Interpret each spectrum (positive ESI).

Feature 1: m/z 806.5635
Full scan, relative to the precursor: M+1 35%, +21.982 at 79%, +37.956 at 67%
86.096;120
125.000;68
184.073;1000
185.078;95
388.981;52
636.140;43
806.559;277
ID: Level 3: PC 38:6 | C46H80NO8P | [M+H]+. Retention time: 756 s. CE 15.
Peaks:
- 86.096 C5H12N+
- 125.000 C2H6O4P+
- 184.073 C5H15NO4P+

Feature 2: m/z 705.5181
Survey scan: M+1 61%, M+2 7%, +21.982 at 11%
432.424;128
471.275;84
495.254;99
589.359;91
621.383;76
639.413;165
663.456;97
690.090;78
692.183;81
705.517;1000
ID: Unknown. Retention time: 760 s. CE 15.

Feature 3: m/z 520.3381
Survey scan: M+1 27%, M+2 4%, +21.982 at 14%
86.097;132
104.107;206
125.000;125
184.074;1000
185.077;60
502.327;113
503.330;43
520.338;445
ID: Fragments are those of a lysophosphatidylcholine. Mass fits LPC 18:2, C26H50NO7P, as [M+H]+. Retention time: 521 s. CE 15.
Peaks:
- 86.097 C5H12N+
- 104.107 C5H14NO+
- 125.000 C2H6O4P+
- 184.074 C5H15NO4P+
- 520.338 C26H51NO7P+ precursor

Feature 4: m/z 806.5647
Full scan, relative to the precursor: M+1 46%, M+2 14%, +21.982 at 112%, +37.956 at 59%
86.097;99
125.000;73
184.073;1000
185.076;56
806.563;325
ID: phosphatidylcholine; PC 38:6; C46H80NO8P; [M+H]+. Retention time: 797 s. CE 15.
Peaks:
- 86.097 C5H12N+
- 125.000 C2H6O4P+
- 184.073 C9H12O4+•
- 806.563 C46H81NO8P+ precursor

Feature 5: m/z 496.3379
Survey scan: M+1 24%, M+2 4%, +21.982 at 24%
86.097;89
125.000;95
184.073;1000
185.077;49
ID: Composition C24H51NO7P+; not identified further. Retention time: 530 s. CE 15.
Peaks:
- 86.097 C5H12N+
- 125.000 C2H6O4P+
- 184.073 C5H15NO4P+

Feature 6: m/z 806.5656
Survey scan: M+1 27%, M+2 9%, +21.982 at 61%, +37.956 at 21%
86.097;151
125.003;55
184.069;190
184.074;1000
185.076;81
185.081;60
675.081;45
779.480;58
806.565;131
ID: Fragments are those of a phosphatidylcholine. Mass fits PC 38:6, C46H80NO8P, as [M+H]+. Retention time: 748 s. CE 15.
Peaks:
- 86.097 C5H12N+
- 184.074 C5H15NO4P+
- 185.081 C9H13O4+
- 806.565 C46H81NO8P+ precursor

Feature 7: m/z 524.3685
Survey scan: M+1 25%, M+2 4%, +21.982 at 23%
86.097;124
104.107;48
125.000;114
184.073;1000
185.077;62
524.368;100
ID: Fragments are those of a lysophosphatidylcholine. Mass fits LPC 18:0, C26H54NO7P, as [M+H]+. Retention time: 568 s. CE 15.
Peaks:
- 86.097 C5H12N+
- 104.107 C5H14NO+
- 125.000 C2H6O4P+
- 184.073 C5H15NO4P+
- 524.368 C26H55NO7P+ precursor

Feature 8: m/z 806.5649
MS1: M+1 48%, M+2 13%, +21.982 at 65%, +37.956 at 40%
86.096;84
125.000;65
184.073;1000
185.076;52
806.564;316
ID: Composition C46H81NO8P+; not identified further. Retention time: 788 s. CE 15.
Peaks:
- 86.096 C5H12N+
- 125.000 C2H6O4P+
- 184.073 C9H12O4+•
- 806.564 C46H81NO8P+ precursor

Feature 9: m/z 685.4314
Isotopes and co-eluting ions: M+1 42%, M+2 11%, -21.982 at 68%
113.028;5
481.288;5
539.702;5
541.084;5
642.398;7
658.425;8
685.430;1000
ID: Unknown. Retention time: 714 s. CE 15.

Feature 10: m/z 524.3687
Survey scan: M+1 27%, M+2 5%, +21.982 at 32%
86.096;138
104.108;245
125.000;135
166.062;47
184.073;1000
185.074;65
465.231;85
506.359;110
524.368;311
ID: lysophosphatidylcholine; LPC 18:0; C26H54NO7P; [M+H]+. Retention time: 583 s. CE 15.
Peaks:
- 86.096 C5H12N+
- 104.108 C5H14NO+
- 125.000 C2H6O4P+
- 184.073 C5H15NO4P+
- 524.368 C26H55NO7P+ precursor

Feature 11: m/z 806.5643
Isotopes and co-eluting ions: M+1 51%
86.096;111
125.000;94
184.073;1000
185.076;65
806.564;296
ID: Level 3: PC 38:6 | C46H80NO8P | [M+H]+. Retention time: 814 s. CE 15.
Peaks:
- 86.096 C5H12N+
- 125.000 C2H6O4P+
- 184.073 C9H12O4+•
- 806.564 C46H81NO8P+ precursor

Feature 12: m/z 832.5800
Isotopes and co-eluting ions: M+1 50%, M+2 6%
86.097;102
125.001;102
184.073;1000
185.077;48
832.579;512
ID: [M+H]+ of PC 40:7, C48H82NO8P (rule-based lipid annotation). Retention time: 785 s. CE 15.
Peaks:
- 86.097 C5H12N+
- 125.001 C2H6O4P+
- 184.073 C5H15NO4P+
- 832.579 C48H83NO8P+ precursor

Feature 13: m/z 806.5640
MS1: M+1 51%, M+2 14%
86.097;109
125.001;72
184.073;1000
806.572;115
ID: phosphatidylcholine; PC 38:6; C46H80NO8P; [M+H]+. Retention time: 822 s. CE 15.
Peaks:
- 86.097 C5H12N+
- 125.001 C2H6O4P+
- 184.073 C5H15NO4P+
- 806.572 C46H81NO8P+ precursor

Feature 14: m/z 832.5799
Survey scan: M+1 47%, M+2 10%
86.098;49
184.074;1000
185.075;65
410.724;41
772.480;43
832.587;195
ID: Lipid: PC 40:7 (C48H82NO8P, [M+H]+). Only the total of carbons and double bonds is known. Retention time: 793 s. CE 15.
Peaks:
- 184.074 C5H15NO4P+
- 832.587 C48H83NO8P+ precursor

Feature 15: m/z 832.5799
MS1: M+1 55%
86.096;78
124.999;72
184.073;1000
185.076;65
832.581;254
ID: Lipid: PC 40:7 (C48H82NO8P, [M+H]+). Retention time: 770 s. CE 15.
Peaks:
- 86.096 C5H12N+
- 184.073 C9H12O4+•
- 832.581 C48H83NO8P+ precursor

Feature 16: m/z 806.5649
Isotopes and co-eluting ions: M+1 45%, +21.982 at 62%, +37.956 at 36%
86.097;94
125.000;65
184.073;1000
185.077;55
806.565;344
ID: [M+H]+ of PC 38:6, C46H80NO8P. Retention time: 780 s. CE 15.
Peaks:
- 86.097 C5H12N+
- 125.000 C2H6O4P+
- 184.073 C5H15NO4P+
- 806.565 C46H81NO8P+ precursor

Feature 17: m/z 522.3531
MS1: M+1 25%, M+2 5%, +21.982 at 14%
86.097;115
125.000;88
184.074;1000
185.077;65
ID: Composition C26H53NO7P+; not identified further. Retention time: 538 s. CE 15.
Peaks:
- 86.097 C5H12N+
- 125.000 C2H6O4P+
- 184.074 C5H15NO4P+

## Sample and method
Instrument: Waters SYNAPT G2-S
